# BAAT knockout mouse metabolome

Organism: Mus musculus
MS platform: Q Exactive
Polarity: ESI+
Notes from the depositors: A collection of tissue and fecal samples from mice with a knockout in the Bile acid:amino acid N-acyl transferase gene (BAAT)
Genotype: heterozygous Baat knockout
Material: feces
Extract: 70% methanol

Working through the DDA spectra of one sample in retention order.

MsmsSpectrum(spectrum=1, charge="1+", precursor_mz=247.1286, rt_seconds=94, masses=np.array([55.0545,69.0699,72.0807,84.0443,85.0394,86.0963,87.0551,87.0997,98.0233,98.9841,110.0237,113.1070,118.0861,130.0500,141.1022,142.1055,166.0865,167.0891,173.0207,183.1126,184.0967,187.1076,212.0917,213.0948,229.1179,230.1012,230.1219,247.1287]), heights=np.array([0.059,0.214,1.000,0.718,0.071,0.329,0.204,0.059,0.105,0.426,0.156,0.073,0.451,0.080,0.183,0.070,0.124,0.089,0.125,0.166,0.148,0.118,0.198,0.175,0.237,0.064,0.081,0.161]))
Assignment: Ion C10H19N2O5+, likely [M+H]+ of C10H18N2O5; structure open. Class: Carboxylic acids and derivatives. Estimated probability 0.97.
Peak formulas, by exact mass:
- 247.1287 = C10H19N2O5+ precursor
- 230.1012 = C10H16NO5+
- 229.1179 = C10H17N2O4+
- 212.0917 = C10H14NO4+
- 187.1076 = C8H15N2O3+
- 184.0967 = C9H14NO3+
- 183.1126 = C9H15N2O2+
- 166.0865 = C9H12NO2+
- 141.1022 = C7H13N2O+
- 130.0500 = C5H8NO3+
- 118.0861 = C5H12NO2+
- 113.1070 = C6H13N2+
- 110.0237 = C5H4NO2+
- 98.0233 = C4H4NO2+
- 87.0551 = C3H7N2O+
- 86.0963 = C5H12N+
- 85.0394 = C3H5N2O+
- 84.0443 = C4H6NO+
- 72.0807 = C4H10N+
- 69.0699 = C5H9+
- 55.0545 = C4H7+
Candidates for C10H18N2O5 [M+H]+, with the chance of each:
- gamma-glutamylvaline, CC(C)C(NC(=O)CCC(N)C(=O)O)C(=O)O (18%)
- 2-amino-5-[[(1S)-1-carboxybutyl]amino]-5-oxopentanoic acid, CCCC(NC(=O)CCC(N)C(=O)O)C(=O)O (9%)
- H-glu-val-oh, CC(C)C(NC(=O)C(N)CCC(=O)O)C(=O)O (3%)
- not listed (70%)

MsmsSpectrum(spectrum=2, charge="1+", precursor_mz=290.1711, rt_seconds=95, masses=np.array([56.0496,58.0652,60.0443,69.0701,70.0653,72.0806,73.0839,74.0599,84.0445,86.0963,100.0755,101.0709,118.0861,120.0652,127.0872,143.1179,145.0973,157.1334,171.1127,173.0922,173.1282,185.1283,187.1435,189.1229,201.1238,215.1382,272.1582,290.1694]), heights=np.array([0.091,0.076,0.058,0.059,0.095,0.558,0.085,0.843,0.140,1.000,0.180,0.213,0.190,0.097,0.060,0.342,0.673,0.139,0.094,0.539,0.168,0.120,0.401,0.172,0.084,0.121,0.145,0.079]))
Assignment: Ion C12H24N3O5+, likely [M+H]+ of C12H23N3O5; structure open. Estimated probability 0.94.
Peak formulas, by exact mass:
- 290.1694 = C12H24N3O5+ precursor
- 215.1382 = C10H19N2O3+
- 201.1238 = C9H17N2O3+
- 189.1229 = C8H17N2O3+
- 187.1435 = C9H19N2O2+
- 185.1283 = C9H17N2O2+
- 173.1282 = C8H17N2O2+
- 173.0922 = C7H13N2O3+
- 171.1127 = C8H15N2O2+
- 157.1334 = C8H17N2O+
- 145.0973 = C6H13N2O2+
- 143.1179 = C7H15N2O+
- 127.0872 = C6H11N2O+
- 120.0652 = C4H10NO3+
- 118.0861 = C5H12NO2+
- 101.0709 = C4H9N2O+
- 100.0755 = C5H10NO+
- 86.0963 = C5H12N+
- 84.0445 = C4H6NO+
- 74.0599 = C3H8NO+
- 72.0806 = C4H10N+
- 70.0653 = C4H8N+
- 69.0701 = C5H9+
- 60.0443 = C2H6NO+
- 58.0652 = C3H8N+
- 56.0496 = C3H6N+
Candidates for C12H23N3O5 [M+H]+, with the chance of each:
- Gly-Ile-Thr, CCC(C)C(NC(=O)CN)C(=O)NC(C(=O)O)C(C)O (23%)
- Gly-Leu-Thr, CC(C)CC(NC(=O)CN)C(=O)NC(C(=O)O)C(C)O (5%)
- not listed (72%)

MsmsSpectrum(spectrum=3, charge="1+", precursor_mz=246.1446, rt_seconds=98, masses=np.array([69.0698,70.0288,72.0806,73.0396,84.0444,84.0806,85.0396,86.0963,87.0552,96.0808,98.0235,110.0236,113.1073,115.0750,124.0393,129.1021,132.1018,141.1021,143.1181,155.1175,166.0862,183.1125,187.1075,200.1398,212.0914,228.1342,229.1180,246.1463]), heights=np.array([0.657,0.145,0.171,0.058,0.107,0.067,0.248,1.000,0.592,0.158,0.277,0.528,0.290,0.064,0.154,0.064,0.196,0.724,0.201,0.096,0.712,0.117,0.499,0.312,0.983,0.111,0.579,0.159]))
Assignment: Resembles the [M+H]+ spectrum of aspartylleucine (CC(C)CC(NC(=O)C(N)CC(=O)O)C(=O)O, m/z 247.1288); the precursor differs by +HN -O. 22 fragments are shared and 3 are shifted. Ion C10H20N3O4+, neutral C10H19N3O4. Treat the relationship as a lead only.
Peak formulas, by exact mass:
- 246.1463 = C10H20N3O4+ precursor
- 229.1180 = C10H17N2O4+
- 228.1342 = C10H18N3O3+
- 200.1398 = C9H18N3O2+
- 187.1075 = C8H15N2O3+
- 183.1125 = C9H15N2O2+
- 166.0862 = C9H12NO2+
- 155.1175 = C8H15N2O+
- 143.1181 = C7H15N2O+
- 141.1021 = C7H13N2O+
- 132.1018 = C6H14NO2+
- 129.1021 = C6H13N2O+
- 124.0393 = C6H6NO2+
- 113.1073 = C6H13N2+
- 110.0236 = C5H4NO2+
- 98.0235 = C4H4NO2+
- 87.0552 = C3H7N2O+
- 86.0963 = C5H12N+
- 85.0396 = C3H5N2O+
- 84.0806 = C5H10N+
- 84.0444 = C4H6NO+
- 72.0806 = C4H10N+
- 70.0288 = C3H4NO+
- 69.0698 = C5H9+

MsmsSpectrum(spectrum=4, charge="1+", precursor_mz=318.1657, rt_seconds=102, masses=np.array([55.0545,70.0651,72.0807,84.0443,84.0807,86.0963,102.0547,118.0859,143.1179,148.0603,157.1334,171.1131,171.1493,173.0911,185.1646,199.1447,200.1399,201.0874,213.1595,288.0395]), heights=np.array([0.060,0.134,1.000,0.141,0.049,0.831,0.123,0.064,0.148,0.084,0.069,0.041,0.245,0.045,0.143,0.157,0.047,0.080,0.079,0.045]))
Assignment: Ion C13H24N3O6+, likely [M+H]+ of C13H23N3O6; structure open. Estimated probability 0.99.
Peak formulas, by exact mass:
- 213.1595 = C11H21N2O2+
- 201.0874 = C8H13N2O4+
- 200.1399 = C9H18N3O2+
- 199.1447 = C10H19N2O2+
- 185.1646 = C10H21N2O+
- 173.0911 = C7H13N2O3+
- 171.1493 = C9H19N2O+
- 171.1131 = C8H15N2O2+
- 157.1334 = C8H17N2O+
- 148.0603 = C5H10NO4+
- 143.1179 = C7H15N2O+
- 118.0859 = C5H12NO2+
- 102.0547 = C4H8NO2+
- 86.0963 = C5H12N+
- 84.0807 = C5H10N+
- 84.0443 = C4H6NO+
- 72.0807 = C4H10N+
- 70.0651 = C4H8N+
- 55.0545 = C4H7+
Candidates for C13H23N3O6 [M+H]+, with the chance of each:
- Ala-Val-Glu, CC(N)C(=O)NC(C(=O)NC(CCC(=O)O)C(=O)O)C(C)C (9%)
- Val-Ala-Glu, CC(NC(=O)C(N)C(C)C)C(=O)NC(CCC(=O)O)C(=O)O (7%)
- Gly-Ile-Glu, CCC(C)C(NC(=O)CN)C(=O)NC(CCC(=O)O)C(=O)O (3%)
- not listed (81%)

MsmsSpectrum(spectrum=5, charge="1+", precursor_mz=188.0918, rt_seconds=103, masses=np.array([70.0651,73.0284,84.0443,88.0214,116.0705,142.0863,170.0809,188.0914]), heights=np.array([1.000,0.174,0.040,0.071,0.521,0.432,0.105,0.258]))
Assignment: Ion C8H14NO4+, likely [M+H]+ of C8H13NO4; structure open. Class: Carboxylic acids and derivatives. Estimated probability 0.99.
Peak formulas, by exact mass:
- 188.0914 = C8H14NO4+ precursor
- 170.0809 = C8H12NO3+
- 142.0863 = C7H12NO2+
- 116.0705 = C5H10NO2+
- 84.0443 = C4H6NO+
- 73.0284 = C3H5O2+
- 70.0651 = C4H8N+
Candidates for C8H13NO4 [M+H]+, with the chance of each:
- 3-hydroxypropionyl proline, O=C(O)C1CCCN1C(=O)CCO (in silico) (12%)
- not listed (88%)
